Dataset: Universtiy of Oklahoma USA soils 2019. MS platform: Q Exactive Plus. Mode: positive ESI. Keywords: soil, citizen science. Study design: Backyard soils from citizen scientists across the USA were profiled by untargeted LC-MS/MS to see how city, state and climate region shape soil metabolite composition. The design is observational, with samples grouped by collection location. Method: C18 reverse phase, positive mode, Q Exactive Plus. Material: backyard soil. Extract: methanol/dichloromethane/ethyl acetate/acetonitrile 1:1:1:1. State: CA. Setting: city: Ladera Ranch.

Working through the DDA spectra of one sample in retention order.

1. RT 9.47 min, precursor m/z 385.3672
97.1015; 999 [C7H13+] | 83.0860; 991 [C6H11+] | 69.0704; 963 [C5H9+] | 57.0706; 667 [C4H9+] | 55.0549; 657 [C4H7+] |
71.0861; 565 [C5H11+] | 111.1171; 506 [C8H15+] | 85.1017; 297 [C6H13+] | 125.1327; 197 [C9H17+] | 61.0291; 183 [C2H5O2+] |
71.0496; 119 [C4H7O+] | 81.0702; 110 [C6H9+] | 95.0859; 66 [C7H11+] | 129.0520; 57
Annotation: Ion C24H49O3+, likely [M+H]+ of C24H48O3; structure open.
Structure candidates for C24H48O3 [M+H]+, most likely first: 3-(4,8,12,16-tetramethylheptadec-3-enoxy)propane-1,2-diol, CC(=CCCOCC(O)CO)CCCC(C)CCCC(C)CCCC(C)C: 0.14; 2-hydroxydocosyl acetate, CCCCCCCCCCCCCCCCCCCCC(O)COC(C)=O: 0.12; CC(=O)OCCCCCCCCCCCCCCCCCCCCCCO (in silico): 0.07; not listed: 0.67

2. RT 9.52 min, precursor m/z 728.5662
276.2680; 999 [C19H34N+] | 530.4925; 360 [C35H64NO2+ (C6H14O7 lost)] | 69.0704; 255 [C5H9+] | 548.5037; 236 [C35H66NO3+ (C6H12O6 lost)] | 259.2415; 222 [C19H31+] |
79.0547; 194 [C6H7+] | 108.0810; 183 [C7H10N+] | 81.0703; 182 [C6H9+] | 96.0811; 176 [C6H10N+] | 55.0549; 166 [C4H7+] |
56.0502; 150 [C3H6N+] | 94.0654; 150 [C6H8N+] | 67.0548; 146 [C5H7+] | 105.0701; 142 [C8H9+]
Annotation: Ion C41H78NO9+, likely [M+H]+ of C41H77NO9; structure open.

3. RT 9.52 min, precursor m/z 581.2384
107.0493; 999 [C7H7O+] | 415.1743; 340 [C23H27O7+ (C9H10O3 lost)] | 83.0496; 131 [C5H7O+] | 159.0802; 55 [C11H11O+] | 563.2260; 52 [C32H35O9+ (H2O lost)] |
121.0647; 37
Annotation: Best ion formula, uncertain: C32H37O10+.

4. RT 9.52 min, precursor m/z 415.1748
107.0493; 999 [C7H7O+] | 415.1746; 322 [C23H27O7+ precursor] | 83.0495; 170 [C5H7O+] | 159.0805; 39 | 121.0647; 39
Annotation: Precursor ion composition C23H27O7+; no structure assigned. Possibly an in-source product of 3.

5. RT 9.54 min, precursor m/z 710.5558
276.2680; 999 [C19H34N+] | 530.4929; 332 [C35H64NO2+ (C6H12O6 lost)] | 259.2414; 208 [C19H31+] | 69.0704; 186 [C5H9+] | 108.0810; 161 [C7H10N+] |
79.0547; 159 [C6H7+] | 96.0811; 140 [C6H10N+] | 81.0703; 138 [C6H9+] | 105.0702; 133 [C8H9+] | 94.0654; 133 [C6H8N+] |
55.0549; 130 [C4H7+] | 83.0859; 116 [C6H11+] | 272.2578; 115 [C16H34NO2+] | 95.0859; 112 [C7H11+]
Annotation: Ion formula C41H76NO8+; adduct and structure open. Class: Sphingolipids.

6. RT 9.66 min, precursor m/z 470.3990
429.3715; 999 [C29H49O2+ (C2H3N lost)] | 411.3624; 329 [C29H47O+ (C2H5NO lost)] | 95.0857; 205 [C7H11+] | 69.0704; 163 [C5H9+] | 71.0863; 145 [C5H11+] |
81.0702; 130 [C6H9+] | 57.0706; 127 [C4H9+] | 97.1016; 124 [C7H13+] | 175.1116; 74 [C12H15O+] | 470.3951; 74 [C31H52NO2+ precursor] |
55.0549; 73 [C4H7+] | 109.1013; 73 [C8H13+] | 145.1012; 63 [C11H13+] | 119.0859; 61 [C9H11+]
Annotation: Best ion formula, uncertain: C31H52NO2+. This ion alone may not settle the call.

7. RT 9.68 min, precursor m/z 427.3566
427.3565; 999 [C29H47O2+ precursor] | 57.0706; 335 [C4H9+] | 69.0704; 334 [C5H9+] | 95.0858; 319 [C7H11+] | 81.0703; 278 [C6H9+] |
409.3465; 262 [C29H45O+ (H2O lost)] | 71.0861; 234 [C5H11+] | 121.0648; 192 [C8H9O+] | 109.1013; 190 [C8H13+] | 173.0961; 175 [C12H13O+] |
97.1014; 175 [C7H13+] | 85.1016; 175 [C6H13+] | 93.0701; 164 [C7H9+] | 107.0856; 160 [C8H11+]
Annotation: Ion formula C29H47O2+; adduct and structure open.

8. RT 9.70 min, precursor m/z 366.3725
366.3725; 999 [C24H48NO+ precursor] | 69.0704; 667 [C5H9+] | 83.0860; 604 [C6H11+] | 57.0706; 568 [C4H9+] | 55.0549; 448 [C4H7+] |
97.1015; 443 [C7H13+] | 349.3452; 353 [C24H45O+ (NH3 lost)] | 81.0703; 333 [C6H9+] | 95.0859; 304 [C7H11+] | 71.0861; 290 [C5H11+] |
331.3356; 259 [C24H43+ (H2O + NH3 lost)] | 67.0548; 242 [C5H7+] | 93.0703; 210 [C7H9+] | 111.1169; 191 [C8H15+]
Annotation: Ion formula C24H48NO+; adduct and structure open.

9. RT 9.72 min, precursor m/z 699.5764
69.0704; 999 [C5H9+] | 81.0704; 914 [C6H9+] | 95.0858; 815 [C7H11+] | 83.0860; 760 [C6H11+] | 67.0548; 751 [C5H7+] |
55.0549; 707 [C4H7+] | 57.0705; 660 [C4H9+] | 121.1013; 527 [C9H13+] | 681.5641; 493 [C41H77O7+ (H2O lost)] | 93.0702; 472 [C7H9+] |
97.1015; 465 [C7H13+] | 135.1167; 381 [C10H15+] | 71.0861; 366 [C5H11+] | 371.2781; 361 [C21H39O5+]
Annotation: C41H79O8+ fits the precursor and fragments; [M+H]+ of C41H78O8. Structure not assigned.

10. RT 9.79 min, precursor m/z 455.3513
251.1634; 999 [C15H23O3+] | 121.1012; 560 [C9H13+] | 455.3506; 463 [C30H47O3+ precursor] | 205.1950; 407 [C15H25+] | 195.1016; 286 [C11H15O3+] |
149.1320; 285 [C11H17+] | 167.1066; 276 [C10H15O2+] | 107.0857; 260 [C8H11+] | 93.0702; 229 [C7H9+] | 81.0703; 228 [C6H9+] |
95.0858; 205 [C7H11+] | 123.1168; 201 [C9H15+] | 251.1274; 189 | 149.0957; 138 [C10H13O+]
Annotation: Ion formula C30H47O3+; adduct and structure open.
Structure candidates for C30H46O3 [M+H]+, most likely first: CC1=CCCC2(CC(CC(C)C)C3=C(O2)C(C)(C)C(=O)C(C)(C)C3=O)C2CC(C)(C)C2CC1: 0.20; C=C1CCCC2(C)OC3=C(C(=O)C(C)(C)C(=O)C3(C)C)C(CC(C)C)C2CC2C1CC2(C)C: 0.16; CC(C)CC1C2=C(OC3(C)C=C4C(C(C)C)CCC(C)C4CC13)C(C)(C)C(=O)C(C)(C)C2=O: 0.12; C=C1CCC2C(CC(C)C)C3=C(OC2(C)CCC2C1CC2(C)C)C(C)(C)C(=O)C(C)(C)C3=O: 0.07; not listed: 0.45

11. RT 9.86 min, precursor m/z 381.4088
69.0704; 999 [C5H9+] | 97.1014; 853 [C7H13+] | 83.0859; 793 [C6H11+] | 57.0706; 779 [C4H9+] | 71.0861; 624 [C5H11+] |
111.1170; 490 [C8H15+] | 55.0549; 485 [C4H7+] | 171.0624; 444 | 85.1016; 243 [C6H13+] | 81.0703; 232 [C6H9+] |
95.0859; 104 [C7H11+] | 125.1323; 86 [C9H17+] | 67.0549; 68 [C5H7+] | 109.1013; 60 [C8H13+]
Annotation: Ion formula C26H53O+; adduct and structure open.

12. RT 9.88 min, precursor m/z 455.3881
121.1010; 999 [C9H13+] | 95.0858; 815 [C7H11+] | 81.0704; 734 [C6H9+] | 251.1635; 656 | 107.0856; 638 [C8H11+] |
109.1013; 499 [C8H13+] | 93.0702; 490 [C7H9+] | 177.1634; 469 [C13H21+] | 215.1791; 456 [C16H23+] | 229.1944; 386 [C17H25+] |
243.2107; 384 [C18H27+] | 405.3517; 366 [C30H45+ (CH6O2 lost)] | 205.1944; 354 [C15H25+] | 149.1329; 318 [C11H17+]
Annotation: Ion formula C31H51O2+; adduct and structure open.
